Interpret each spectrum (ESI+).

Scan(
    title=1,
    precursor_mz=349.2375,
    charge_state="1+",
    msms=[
    (229.1228, 0.25),
    (183.1170, 0.34, "C14H15+"),
    (169.1014, 0.29, "C13H13+"),
    (159.1170, 0.27, "C12H15+"),
    (157.1014, 0.28, "C12H13+"),
    (147.0805, 0.25, "C10H11O+"),
    (145.1014, 0.32, "C11H13+"),
    (145.0650, 0.24, "C10H9O+"),
    (143.0857, 0.26, "C11H11+"),
    (135.0806, 0.36, "C9H11O+"),
    (133.1013, 0.28, "C10H13+"),
    (133.0649, 0.35, "C9H9O+"),
    (131.0857, 0.36, "C10H11+"),
    (129.0699, 0.25, "C10H9+"),
    (119.0857, 0.44, "C9H11+"),
    (117.0699, 0.42, "C9H9+"),
    (111.0441, 0.30, "C6H7O2+"),
    (109.1012, 0.26, "C8H13+"),
    (107.0857, 0.31, "C8H11+"),
    (107.0492, 0.37, "C7H7O+"),
    (105.0700, 0.35, "C8H9+"),
    (97.0649, 0.35, "C6H9O+"),
    (95.0856, 0.34, "C7H11+"),
    (93.0700, 0.48, "C7H9+"),
    (91.0543, 0.43, "C7H7+"),
    (87.0806, 1.00, "C5H11O+"),
    (81.0701, 0.43, "C6H9+"),
    (79.0545, 0.28, "C6H7+")
]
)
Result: Likely formula C21H32O4 ([M+H]+, ion C21H33O4+). tR 604 s.

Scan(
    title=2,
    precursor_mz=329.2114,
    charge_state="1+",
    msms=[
    (329.2116, 0.87, "C21H29O3+ (precursor)"),
    (297.1853, 0.43, "C20H25O2+ (CH4O lost)"),
    (279.1750, 0.22, "C20H23O+ (CH6O2 lost)"),
    (213.1276, 0.25, "C15H17O+"),
    (201.1277, 0.20, "C14H17O+"),
    (199.1120, 0.20, "C14H15O+"),
    (185.0963, 0.22, "C13H13O+"),
    (175.1120, 0.20, "C12H15O+"),
    (161.0963, 0.25, "C11H13O+"),
    (159.0807, 0.22, "C11H11O+"),
    (157.1015, 0.21, "C12H13+"),
    (149.0963, 0.53, "C10H13O+"),
    (145.1014, 0.20, "C11H13+"),
    (145.0650, 0.30, "C10H9O+"),
    (143.0858, 0.29, "C11H11+"),
    (133.1013, 0.19, "C10H13+"),
    (131.0857, 0.29, "C10H11+"),
    (129.0700, 0.20, "C10H9+"),
    (119.0857, 0.32, "C9H11+"),
    (117.0700, 0.28, "C9H9+"),
    (109.0650, 0.19, "C7H9O+"),
    (107.0493, 0.32, "C7H7O+"),
    (105.0700, 0.31, "C8H9+"),
    (97.0650, 1.00, "C6H9O+"),
    (93.0700, 0.23, "C7H9+"),
    (91.0544, 0.34, "C7H7+"),
    (81.0702, 0.39, "C6H9+"),
    (79.0545, 0.24, "C6H7+")
]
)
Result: The ion is C21H29O3+. tR 629 s.

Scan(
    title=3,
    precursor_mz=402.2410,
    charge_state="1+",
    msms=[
    (201.0776, 0.79),
    (199.0734, 0.49, "C7H16ClO4+"),
    (197.1329, 0.71, "C15H17+"),
    (185.1327, 0.54, "C14H17+"),
    (183.1171, 0.71, "C14H15+"),
    (171.1171, 0.69, "C13H15+"),
    (169.1015, 0.89, "C13H13+"),
    (157.1015, 0.83, "C12H13+"),
    (155.0858, 0.67, "C12H11+"),
    (149.0964, 0.53, "C10H13O+"),
    (147.1171, 0.55, "C11H15+"),
    (145.1014, 0.86, "C11H13+"),
    (143.0857, 0.85, "C11H11+"),
    (141.0700, 0.49, "C11H9+"),
    (133.1013, 0.79, "C10H13+"),
    (131.0857, 1.00, "C10H11+"),
    (129.0699, 0.87, "C10H9+"),
    (121.1014, 0.62, "C9H13+"),
    (119.0858, 1.00, "C9H11+"),
    (117.0700, 0.80, "C9H9+"),
    (107.0857, 0.70, "C8H11+"),
    (105.0701, 0.93, "C8H9+"),
    (95.0857, 0.69, "C7H11+"),
    (93.0700, 0.99, "C7H9+"),
    (91.0544, 0.82, "C7H7+"),
    (83.0858, 0.56, "C6H11+"),
    (81.0702, 0.93, "C6H9+"),
    (79.0546, 0.64, "C6H7+")
]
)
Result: The ion is C21H37ClNO4+. Another ion of the same compound would help confirm this. tR 618 s.

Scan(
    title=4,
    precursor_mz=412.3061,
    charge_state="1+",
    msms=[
    (313.2165, 0.19, "C21H29O2+ (C2H13NO3 lost)"),
    (233.1542, 0.18),
    (197.1328, 0.19, "C15H17+"),
    (187.1120, 0.20, "C13H15O+"),
    (185.1321, 0.16, "C14H17+"),
    (183.1171, 0.25, "C14H15+"),
    (171.1169, 0.26, "C13H15+"),
    (169.1015, 0.33, "C13H13+"),
    (161.0963, 1.00, "C11H13O+"),
    (159.1171, 0.24, "C12H15+"),
    (157.1014, 0.27, "C12H13+"),
    (155.0857, 0.16, "C12H11+"),
    (145.1013, 0.37, "C11H13+"),
    (143.0857, 0.43, "C11H11+"),
    (141.0702, 0.18, "C11H9+"),
    (133.1014, 0.38, "C10H13+"),
    (131.0857, 0.37, "C10H11+"),
    (129.0701, 0.31, "C10H9+"),
    (121.1013, 0.16, "C9H13+"),
    (119.0858, 0.42, "C9H11+"),
    (117.0700, 0.75, "C9H9+"),
    (107.0857, 0.24, "C8H11+"),
    (105.0701, 0.31, "C8H9+"),
    (95.0857, 0.21, "C7H11+"),
    (93.0701, 0.31, "C7H9+"),
    (91.0544, 0.52, "C7H7+"),
    (81.0701, 0.33, "C6H9+"),
    (79.0545, 0.24, "C6H7+")
]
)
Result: The ion is C23H42NO5+. tR 615 s.

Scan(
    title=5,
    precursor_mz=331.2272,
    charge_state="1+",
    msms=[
    (331.2271, 1.00, "C21H31O3+ (precursor)"),
    (313.2166, 0.40, "C21H29O2+ (H2O lost)"),
    (299.2007, 0.65, "C20H27O2+ (CH4O lost)"),
    (281.1899, 0.52, "C20H25O+ (CH6O2 lost)"),
    (271.1699, 0.83, "C18H23O2+ (C3H8O lost)"),
    (183.1170, 0.41, "C14H15+"),
    (171.1171, 0.49, "C13H15+"),
    (169.1014, 0.43, "C13H13+"),
    (159.1171, 0.39, "C12H15+"),
    (157.1015, 0.43, "C12H13+"),
    (149.0963, 0.39, "C10H13O+"),
    (147.1170, 0.43, "C11H15+"),
    (147.0806, 0.37, "C10H11O+"),
    (145.1014, 0.57, "C11H13+"),
    (143.0858, 0.48, "C11H11+"),
    (133.1014, 0.47, "C10H13+"),
    (131.0858, 0.74, "C10H11+"),
    (129.0700, 0.49, "C10H9+"),
    (121.1014, 0.40, "C9H13+"),
    (119.0857, 0.64, "C9H11+"),
    (117.0700, 0.48, "C9H9+"),
    (107.0857, 0.55, "C8H11+"),
    (105.0700, 0.63, "C8H9+"),
    (95.0856, 0.55, "C7H11+"),
    (93.0701, 0.61, "C7H9+"),
    (91.0543, 0.55, "C7H7+"),
    (81.0702, 0.74, "C6H9+"),
    (79.0545, 0.42, "C6H7+")
]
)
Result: The ion is C21H31O3+. tR 617 s.

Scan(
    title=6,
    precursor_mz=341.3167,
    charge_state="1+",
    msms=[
    (341.3165, 0.14, "C20H41N2O2+ (precursor)"),
    (313.3217, 1.00, "C19H41N2O+ (CO lost)"),
    (277.1801, 0.03),
    (239.1639, 0.04),
    (217.1437, 0.10),
    (212.1648, 0.91, "C12H22NO2+"),
    (201.0913, 0.02),
    (184.1699, 0.04),
    (172.1698, 0.40, "C10H22NO+"),
    (170.1542, 0.35, "C10H20NO+"),
    (167.1068, 0.02),
    (159.0806, 0.03),
    (149.0964, 0.04, "C10H13O+"),
    (143.1069, 0.08, "C8H15O2+"),
    (142.1593, 0.33, "C9H20N+"),
    (139.1119, 0.15, "C9H15O+"),
    (137.0598, 0.03),
    (133.1014, 0.02),
    (131.0857, 0.04),
    (121.1014, 0.13, "C9H13+"),
    (119.0857, 0.03),
    (111.1171, 0.02),
    (109.0649, 0.04),
    (107.0857, 0.03),
    (95.0856, 0.04),
    (93.0700, 0.05, "C7H9+"),
    (81.0702, 0.08, "C6H9+"),
    (79.0545, 0.04)
]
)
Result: Likely formula C20H40N2O2 ([M+H]+, ion C20H41N2O2+). tR 628 s.

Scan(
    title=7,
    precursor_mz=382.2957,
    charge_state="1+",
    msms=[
    (283.2059, 0.34, "C20H27O+ (C2H13NO3 lost)"),
    (199.1480, 0.31, "C15H19+"),
    (195.1172, 0.35, "C15H15+"),
    (185.1328, 0.30, "C14H17+"),
    (173.1328, 0.59, "C13H17+"),
    (171.1170, 0.47, "C13H15+"),
    (161.0965, 0.31, "C11H13O+"),
    (159.1170, 0.60, "C12H15+"),
    (157.1013, 0.47, "C12H13+"),
    (147.1171, 0.40, "C11H15+"),
    (145.1014, 0.83, "C11H13+"),
    (143.0857, 0.35, "C11H11+"),
    (135.1172, 0.31, "C10H15+"),
    (135.0807, 0.32, "C9H11O+"),
    (133.1013, 0.82, "C10H13+"),
    (131.0856, 1.00, "C10H11+"),
    (129.0700, 0.44, "C10H9+"),
    (121.1013, 0.61, "C9H13+"),
    (119.0857, 0.71, "C9H11+"),
    (117.0700, 0.84, "C9H9+"),
    (109.1014, 0.37, "C8H13+"),
    (107.0857, 0.58, "C8H11+"),
    (105.0700, 0.71, "C8H9+"),
    (95.0857, 0.65, "C7H11+"),
    (93.0701, 0.74, "C7H9+"),
    (91.0544, 0.68, "C7H7+"),
    (81.0702, 0.74, "C6H9+"),
    (79.0546, 0.56, "C6H7+")
]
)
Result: The ion is C22H40NO4+. tR 624 s.

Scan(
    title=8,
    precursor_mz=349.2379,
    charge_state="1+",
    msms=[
    (313.2161, 0.40, "C21H29O2+ (2 H2O lost)"),
    (281.1901, 0.38),
    (197.1327, 0.33),
    (185.1327, 0.35),
    (183.1170, 0.44, "C14H15+"),
    (171.1171, 0.43, "C13H15+"),
    (169.1012, 0.48, "C13H13+"),
    (159.1170, 0.34, "C12H15+"),
    (157.1014, 0.47, "C12H13+"),
    (147.1170, 0.43, "C11H15+"),
    (145.1014, 0.57, "C11H13+"),
    (143.0857, 0.49, "C11H11+"),
    (133.1013, 0.55, "C10H13+"),
    (131.0857, 0.59, "C10H11+"),
    (129.0699, 0.50, "C10H9+"),
    (129.0550, 0.36),
    (121.1013, 0.39, "C9H13+"),
    (119.0857, 1.00, "C9H11+"),
    (117.0700, 0.54, "C9H9+"),
    (109.1014, 0.36, "C8H13+"),
    (107.0856, 0.44, "C8H11+"),
    (105.0700, 0.58, "C8H9+"),
    (101.0598, 0.38, "C5H9O2+"),
    (95.0856, 0.46, "C7H11+"),
    (93.0700, 0.60, "C7H9+"),
    (91.0543, 0.62, "C7H7+"),
    (81.0701, 0.65, "C6H9+"),
    (79.0545, 0.40, "C6H7+")
]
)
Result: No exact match. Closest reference: FA 20:4;O ([M+H-H2O]+ 303.2319), shifted by +46.0055 (+CH2O2). Ion formula C21H33O4+. The formula is firmer than the structure. tR 612 s.

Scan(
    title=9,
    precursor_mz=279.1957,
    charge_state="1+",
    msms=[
    (279.1960, 0.04, "C17H27O3+ (precursor)"),
    (247.1695, 1.00, "C16H23O2+ (CH4O lost)"),
    (219.1746, 0.06, "C15H23O+ (C2H4O2 lost)"),
    (205.1225, 0.09, "C13H17O2+ (C4H10O lost)"),
    (201.1639, 0.24, "C15H21+ (C2H6O3 lost)"),
    (191.1068, 0.14, "C12H15O2+ (C5H12O lost)"),
    (173.1326, 0.02),
    (163.1118, 0.03),
    (159.1170, 0.20, "C12H15+"),
    (145.1013, 0.21, "C11H13+"),
    (131.0856, 0.04),
    (119.0856, 0.03)
]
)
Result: The ion is C17H27O3+. tR 614 s.

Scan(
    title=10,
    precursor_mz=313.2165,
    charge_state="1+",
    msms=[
    (313.2168, 1.00, "C21H29O2+ (precursor)"),
    (281.1902, 0.48, "C20H25O+ (CH4O lost)"),
    (263.1781, 0.32),
    (239.1797, 0.28, "C18H23+ (C3H6O2 lost)"),
    (197.1328, 0.27, "C15H17+"),
    (185.1326, 0.22, "C14H17+"),
    (183.1170, 0.24, "C14H15+"),
    (171.1170, 0.37, "C13H15+"),
    (169.1014, 0.26, "C13H13+"),
    (159.1169, 0.20, "C12H15+"),
    (157.1014, 0.35, "C12H13+"),
    (155.0856, 0.19, "C12H11+"),
    (147.1167, 0.17, "C11H15+"),
    (145.1014, 0.21, "C11H13+"),
    (143.0858, 0.30, "C11H11+"),
    (133.1013, 0.39, "C10H13+"),
    (131.0857, 0.22, "C10H11+"),
    (129.0701, 0.28, "C10H9+"),
    (121.1013, 0.29, "C9H13+"),
    (119.0858, 0.25, "C9H11+"),
    (117.0700, 0.23, "C9H9+"),
    (107.0858, 0.23, "C8H11+"),
    (105.0700, 0.23, "C8H9+"),
    (95.0857, 0.31, "C7H11+"),
    (93.0700, 0.24, "C7H9+"),
    (91.0543, 0.28, "C7H7+"),
    (81.0702, 0.25, "C6H9+"),
    (79.0546, 0.17, "C6H7+")
]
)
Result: The ion is C21H29O2+. tR 634 s.

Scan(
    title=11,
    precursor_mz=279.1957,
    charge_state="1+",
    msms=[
    (279.1952, 0.23, "C17H27O3+ (precursor)"),
    (251.1641, 0.06, "C15H23O3+ (C2H4 lost)"),
    (247.1691, 0.78, "C16H23O2+ (CH4O lost)"),
    (247.1328, 0.39),
    (229.1593, 0.10, "C16H21O+ (CH6O2 lost)"),
    (219.1746, 0.62, "C15H23O+ (C2H4O2 lost)"),
    (219.1402, 0.17),
    (205.1571, 0.09),
    (205.1226, 1.00, "C13H17O2+ (C4H10O lost)"),
    (201.1641, 0.23, "C15H21+ (C2H6O3 lost)"),
    (193.1225, 0.09, "C12H17O2+ (C5H10O lost)"),
    (191.1066, 0.07, "C12H15O2+ (C5H12O lost)"),
    (173.1327, 0.06, "C13H17+"),
    (163.1120, 0.17, "C11H15O+"),
    (163.0754, 0.06, "C10H11O2+"),
    (159.1171, 0.15, "C12H15+"),
    (149.0963, 0.07, "C10H13O+"),
    (149.0237, 0.08),
    (145.1014, 0.11, "C11H13+"),
    (143.0856, 0.05, "C11H11+"),
    (135.1169, 0.06, "C10H15+"),
    (135.0809, 0.06, "C9H11O+"),
    (133.1015, 0.06, "C10H13+"),
    (131.0859, 0.05, "C10H11+"),
    (121.1015, 0.07, "C9H13+"),
    (107.0855, 0.06, "C8H11+"),
    (95.0857, 0.07, "C7H11+"),
    (93.0701, 0.05, "C7H9+")
]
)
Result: The ion is C17H27O3+. tR 605 s.

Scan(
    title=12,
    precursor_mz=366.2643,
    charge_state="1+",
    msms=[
    (331.2271, 0.16, "C21H31O3+ (H2O + NH3 lost)"),
    (189.1275, 0.17, "C13H17O+"),
    (187.1119, 0.13),
    (183.1170, 0.16, "C14H15+"),
    (171.1170, 0.15, "C13H15+"),
    (169.1013, 0.18, "C13H13+"),
    (159.1170, 0.16, "C12H15+"),
    (157.1014, 0.15, "C12H13+"),
    (149.0963, 1.00, "C10H13O+"),
    (145.1013, 0.26, "C11H13+"),
    (143.0857, 0.17, "C11H11+"),
    (133.1012, 0.15, "C10H13+"),
    (131.0856, 0.27, "C10H11+"),
    (129.0699, 0.18, "C10H9+"),
    (129.0547, 0.13),
    (121.1013, 0.21, "C9H13+"),
    (119.0856, 0.19, "C9H11+"),
    (117.0700, 0.20, "C9H9+"),
    (107.0856, 0.22, "C8H11+"),
    (107.0492, 0.35, "C7H7O+"),
    (105.0700, 0.21, "C8H9+"),
    (101.0598, 0.30),
    (97.0649, 0.13),
    (95.0856, 0.14, "C7H11+"),
    (93.0700, 0.27, "C7H9+"),
    (91.0543, 0.21, "C7H7+"),
    (81.0701, 0.21),
    (79.0545, 0.21, "C6H7+")
]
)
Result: Level 3: related to the [M+NH4]+ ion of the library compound, CC1CCC2(C)C(CC(O)C(O)C23CO3)C1(C)CCc1ccoc1, with +CH2 (+14.0157 Da). Formula C21H32O4, [M+NH4]+. Treat the relationship as a lead only. tR 606 s.

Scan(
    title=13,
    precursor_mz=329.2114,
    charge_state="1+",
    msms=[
    (329.2117, 1.00, "C21H29O3+ (precursor)"),
    (311.2013, 0.11, "C21H27O2+ (H2O lost)"),
    (297.1855, 0.15, "C20H25O2+ (CH4O lost)"),
    (287.2009, 0.39, "C19H27O2+ (C2H2O lost)"),
    (269.1904, 0.10, "C19H25O+ (C2H4O2 lost)"),
    (245.1903, 0.15, "C17H25O+ (C4H4O2 lost)"),
    (187.1121, 0.11, "C13H15O+"),
    (185.1326, 0.12, "C14H17+"),
    (181.1225, 0.19, "C11H17O2+"),
    (175.1120, 0.11, "C12H15O+"),
    (161.0964, 0.22, "C11H13O+"),
    (159.1171, 0.32, "C12H15+"),
    (157.1013, 0.11, "C12H13+"),
    (145.1014, 0.18, "C11H13+"),
    (143.0858, 0.14, "C11H11+"),
    (133.1014, 0.15, "C10H13+"),
    (131.0857, 0.15, "C10H11+"),
    (123.0807, 0.10, "C8H11O+"),
    (121.1014, 0.13, "C9H13+"),
    (119.0857, 0.25, "C9H11+"),
    (117.0700, 0.11, "C9H9+"),
    (107.0857, 0.19, "C8H11+"),
    (105.0701, 0.14, "C8H9+"),
    (95.0856, 0.18, "C7H11+"),
    (93.0701, 0.14, "C7H9+"),
    (91.0543, 0.11, "C7H7+"),
    (83.0858, 0.17, "C6H11+"),
    (81.0702, 0.14, "C6H9+")
]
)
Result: The ion is C21H29O3+. tR 616 s.

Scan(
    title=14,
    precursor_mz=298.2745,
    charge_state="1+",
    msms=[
    (298.2745, 0.40, "C18H36NO2+ (precursor)"),
    (281.2477, 0.26, "C18H33O2+ (NH3 lost)"),
    (280.2633, 0.32, "C18H34NO+ (H2O lost)"),
    (263.2373, 0.73, "C18H31O+ (H2O + NH3 lost)"),
    (253.2529, 0.10, "C17H33O+ (CH3NO lost)"),
    (245.2267, 0.57, "C18H29+ (2 H2O + NH3 lost)"),
    (189.1636, 0.10),
    (175.1482, 0.16),
    (163.1482, 0.15, "C12H19+"),
    (161.1325, 0.16, "C12H17+"),
    (155.1432, 0.45, "C10H19O+"),
    (149.1328, 0.16, "C11H17+"),
    (147.1169, 0.18, "C11H15+"),
    (137.1327, 0.23, "C10H17+"),
    (135.1169, 0.15, "C10H15+"),
    (133.1014, 0.23, "C10H13+"),
    (123.1170, 0.28, "C9H15+"),
    (121.1014, 0.22, "C9H13+"),
    (119.0858, 0.15, "C9H11+"),
    (111.1170, 0.23, "C8H15+"),
    (109.1013, 0.57, "C8H13+"),
    (107.0856, 0.15, "C8H11+"),
    (97.1013, 0.47, "C7H13+"),
    (95.0856, 1.00, "C7H11+"),
    (93.0700, 0.17, "C7H9+"),
    (85.1014, 0.26, "C6H13+"),
    (83.0858, 0.46, "C6H11+"),
    (81.0701, 0.89, "C6H9+")
]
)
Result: The ion is C18H36NO2+. Class: Fatty Acyls. tR 624 s.

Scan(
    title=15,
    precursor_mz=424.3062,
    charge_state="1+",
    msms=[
    (406.3127, 0.43),
    (183.1172, 0.40, "C14H15+"),
    (171.1167, 0.48, "C13H15+"),
    (169.1014, 0.67, "C13H13+"),
    (161.0961, 0.42, "C11H13O+"),
    (159.1170, 0.50, "C12H15+"),
    (157.1013, 0.49, "C12H13+"),
    (147.0806, 0.99, "C10H11O+"),
    (145.1014, 0.69, "C11H13+"),
    (143.0858, 0.58, "C11H11+"),
    (135.0806, 0.46, "C9H11O+"),
    (133.1014, 0.65, "C10H13+"),
    (131.0856, 0.78, "C10H11+"),
    (129.0701, 0.48, "C10H9+"),
    (121.1015, 0.55, "C9H13+"),
    (119.0857, 1.00, "C9H11+"),
    (117.0700, 0.63, "C9H9+"),
    (109.1013, 0.54, "C8H13+"),
    (107.0857, 0.82, "C8H11+"),
    (105.0701, 0.78, "C8H9+"),
    (97.0649, 0.46, "C6H9O+"),
    (95.0857, 0.80, "C7H11+"),
    (95.0493, 0.54, "C6H7O+"),
    (93.0701, 0.80, "C7H9+"),
    (91.0543, 0.78, "C7H7+"),
    (85.0649, 0.45, "C5H9O+"),
    (81.0702, 1.00, "C6H9+"),
    (79.0545, 0.66, "C6H7+")
]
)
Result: Likely formula C24H38O5 ([M+NH4]+, ion C24H42NO5+). tR 606 s.

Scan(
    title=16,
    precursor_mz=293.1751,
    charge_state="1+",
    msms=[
    (261.1853, 0.80),
    (261.1499, 0.08),
    (233.1902, 0.14),
    (233.1547, 0.04, "C15H21O2+ (C2H4O2 lost)"),
    (219.1383, 1.00, "C14H19O2+ (C3H6O2 lost)"),
    (215.1798, 0.55, "C16H23+ (CH2O4 lost)"),
    (205.1226, 0.10, "C13H17O2+ (C4H8O2 lost)"),
    (191.1069, 0.05, "C12H15O2+"),
    (177.0912, 0.08, "C11H13O2+"),
    (173.1326, 0.21, "C13H17+"),
    (163.0756, 0.06, "C10H11O2+"),
    (159.1171, 0.50, "C12H15+"),
    (149.0599, 0.10, "C9H9O2+"),
    (147.1169, 0.07, "C11H15+"),
    (145.1014, 0.26, "C11H13+"),
    (135.0806, 0.04, "C9H11O+"),
    (133.1012, 0.05, "C10H13+"),
    (131.0858, 0.07, "C10H11+"),
    (121.1014, 0.05, "C9H13+"),
    (119.0857, 0.05, "C9H11+"),
    (109.1014, 0.04, "C8H13+"),
    (107.0858, 0.05, "C8H11+"),
    (105.0700, 0.07, "C8H9+"),
    (95.0856, 0.04),
    (93.0700, 0.05, "C7H9+"),
    (91.0544, 0.07, "C7H7+"),
    (85.0650, 0.13, "C5H9O+"),
    (81.0701, 0.04, "C6H9+")
]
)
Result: The ion is C17H25O4+. tR 624 s.

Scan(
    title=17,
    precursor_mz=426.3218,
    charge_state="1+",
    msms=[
    (345.2426, 0.45, "C22H33O3+ (C2H11NO2 lost)"),
    (185.1331, 0.39, "C14H17+"),
    (183.1171, 0.52, "C14H15+"),
    (171.1168, 0.62, "C13H15+"),
    (169.1017, 0.47, "C13H13+"),
    (161.0966, 0.41, "C11H13O+"),
    (159.1172, 0.41, "C12H15+"),
    (157.1013, 0.57, "C12H13+"),
    (149.0967, 0.38, "C10H13O+"),
    (145.1014, 0.58, "C11H13+"),
    (143.0855, 0.38, "C11H11+"),
    (135.0806, 0.35, "C9H11O+"),
    (133.1012, 0.71, "C10H13+"),
    (131.0858, 0.62, "C10H11+"),
    (129.0700, 0.40, "C10H9+"),
    (126.0916, 1.00),
    (121.1013, 0.42, "C9H13+"),
    (119.0858, 0.52, "C9H11+"),
    (117.0698, 0.46, "C9H9+"),
    (109.1013, 0.55, "C8H13+"),
    (107.0857, 0.70, "C8H11+"),
    (105.0701, 0.54, "C8H9+"),
    (98.0966, 0.59),
    (95.0857, 0.77, "C7H11+"),
    (93.0700, 0.69, "C7H9+"),
    (91.0544, 0.42, "C7H7+"),
    (81.0702, 0.75, "C6H9+"),
    (79.0545, 0.53, "C6H7+")
]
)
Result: The ion is C24H44NO5+. tR 634 s.

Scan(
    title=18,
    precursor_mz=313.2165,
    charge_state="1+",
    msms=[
    (281.1901, 1.00, "C20H25O+ (CH4O lost)"),
    (263.1797, 0.51, "C20H23+ (CH6O2 lost)"),
    (239.1796, 0.37, "C18H23+ (C3H6O2 lost)"),
    (239.1431, 0.21, "C17H19O+ (C4H10O lost)"),
    (237.1641, 0.26, "C18H21+ (C3H8O2 lost)"),
    (225.1277, 0.21, "C16H17O+ (C5H12O lost)"),
    (221.1330, 0.24),
    (211.1123, 0.24, "C15H15O+"),
    (197.1327, 0.31, "C15H17+"),
    (185.1327, 0.25, "C14H17+"),
    (183.1171, 0.31, "C14H15+"),
    (171.1170, 0.43, "C13H15+"),
    (169.1014, 0.41, "C13H13+"),
    (157.1015, 0.42, "C12H13+"),
    (155.0858, 0.35, "C12H11+"),
    (145.1014, 0.26, "C11H13+"),
    (143.0858, 0.50, "C11H11+"),
    (141.0700, 0.23, "C11H9+"),
    (133.1014, 0.23, "C10H13+"),
    (131.0857, 0.29, "C10H11+"),
    (129.0700, 0.57, "C10H9+"),
    (119.0857, 0.23, "C9H11+"),
    (117.0700, 0.41, "C9H9+"),
    (105.0701, 0.24, "C8H9+"),
    (95.0857, 0.31, "C7H11+"),
    (93.0700, 0.21, "C7H9+"),
    (91.0543, 0.29, "C7H7+"),
    (81.0702, 0.26, "C6H9+")
]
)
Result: The ion is C21H29O2+. tR 613 s.

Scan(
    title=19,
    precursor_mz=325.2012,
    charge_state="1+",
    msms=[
    (325.2012, 0.04, "C18H29O5+ (precursor)"),
    (293.1748, 0.08, "C17H25O4+ (CH4O lost)"),
    (269.1384, 0.19, "C14H21O5+ (C4H8 lost)"),
    (251.1276, 0.03),
    (237.1122, 0.90, "C13H17O4+ (C5H12O lost)"),
    (219.1017, 0.03),
    (209.1173, 1.00, "C12H17O3+"),
    (191.1067, 0.05, "C12H15O2+"),
    (181.1223, 0.03),
    (181.0495, 0.05, "C9H9O4+"),
    (153.0547, 0.08, "C8H9O3+"),
    (115.0390, 0.03),
    (111.0441, 0.04, "C6H7O2+")
]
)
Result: Ion formula probably C18H29O5+. tR 599 s.

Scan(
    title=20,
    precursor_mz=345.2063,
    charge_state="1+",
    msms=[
    (345.2058, 0.81, "C21H29O4+ (precursor)"),
    (313.1800, 0.61, "C20H25O3+ (CH4O lost)"),
    (295.1696, 1.00, "C20H23O2+ (CH6O2 lost)"),
    (282.2794, 0.96),
    (195.1017, 0.59, "C11H15O3+"),
    (175.1120, 0.46, "C12H15O+"),
    (163.0755, 0.68, "C10H11O2+"),
    (161.0964, 0.53, "C11H13O+"),
    (157.1013, 0.38, "C12H13+"),
    (151.0757, 0.40, "C9H11O2+"),
    (147.0805, 0.40, "C10H11O+"),
    (143.0858, 0.44, "C11H11+"),
    (135.0805, 0.74, "C9H11O+"),
    (133.1013, 0.61, "C10H13+"),
    (133.0650, 0.39, "C9H9O+"),
    (131.0857, 0.52, "C10H11+"),
    (123.0806, 0.45, "C8H11O+"),
    (121.1013, 0.43, "C9H13+"),
    (119.0857, 0.56, "C9H11+"),
    (117.0700, 0.46, "C9H9+"),
    (109.0649, 0.57, "C7H9O+"),
    (107.0856, 0.79, "C8H11+"),
    (105.0700, 0.75, "C8H9+"),
    (95.0856, 0.61, "C7H11+"),
    (93.0700, 0.62, "C7H9+"),
    (91.0543, 0.58, "C7H7+"),
    (81.0701, 0.88, "C6H9+"),
    (79.0545, 0.53, "C6H7+")
]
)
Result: The ion is C21H29O4+. tR 603 s.

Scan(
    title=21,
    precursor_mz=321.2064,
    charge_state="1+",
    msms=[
    (321.2079, 0.07, "C19H29O4+ (precursor)"),
    (289.1804, 0.13, "C18H25O3+ (CH4O lost)"),
    (261.1857, 0.03),
    (233.1540, 1.00, "C15H21O2+ (C4H8O2 lost)"),
    (191.1069, 0.12, "C12H15O2+"),
    (165.0913, 0.05, "C10H13O2+"),
    (163.0757, 0.02),
    (149.0600, 0.03),
    (143.0705, 0.03),
    (135.0806, 0.02),
    (111.0806, 0.03),
    (109.0650, 0.03)
]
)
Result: The ion is C19H29O4+. tR 633 s.

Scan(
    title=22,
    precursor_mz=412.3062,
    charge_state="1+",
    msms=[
    (187.1484, 0.21, "C14H19+"),
    (183.1171, 0.12, "C14H15+"),
    (171.1169, 0.14, "C13H15+"),
    (169.1014, 0.11, "C13H13+"),
    (159.1169, 0.14, "C12H15+"),
    (157.1014, 0.12, "C12H13+"),
    (145.1015, 0.22, "C11H13+"),
    (143.0856, 0.14, "C11H11+"),
    (133.1014, 0.16, "C10H13+"),
    (131.0854, 0.24, "C10H11+"),
    (131.0705, 0.84, "C6H11O3+"),
    (129.0700, 0.15, "C10H9+"),
    (129.0550, 0.16, "C6H9O3+"),
    (121.1012, 0.10, "C9H13+"),
    (119.0857, 0.16, "C9H11+"),
    (117.0700, 0.19, "C9H9+"),
    (109.1014, 0.11, "C8H13+"),
    (107.0857, 0.15, "C8H11+"),
    (105.0700, 0.16, "C8H9+"),
    (101.0599, 0.29, "C5H9O2+"),
    (99.0442, 1.00, "C5H7O2+"),
    (97.0649, 0.11, "C6H9O+"),
    (95.0858, 0.14, "C7H11+"),
    (93.0700, 0.15, "C7H9+"),
    (91.0543, 0.21, "C7H7+"),
    (83.0857, 0.11, "C6H11+"),
    (81.0702, 0.17, "C6H9+"),
    (79.0545, 0.11, "C6H7+")
]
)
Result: The ion is C23H42NO5+. tR 628 s.

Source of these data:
Source given for the study: Ocean Environmental Samples
MS platform: Q Exactive
Study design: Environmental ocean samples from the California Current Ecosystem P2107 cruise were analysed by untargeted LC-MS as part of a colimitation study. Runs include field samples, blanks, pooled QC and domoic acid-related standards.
Run details: method: Q Exactive
Data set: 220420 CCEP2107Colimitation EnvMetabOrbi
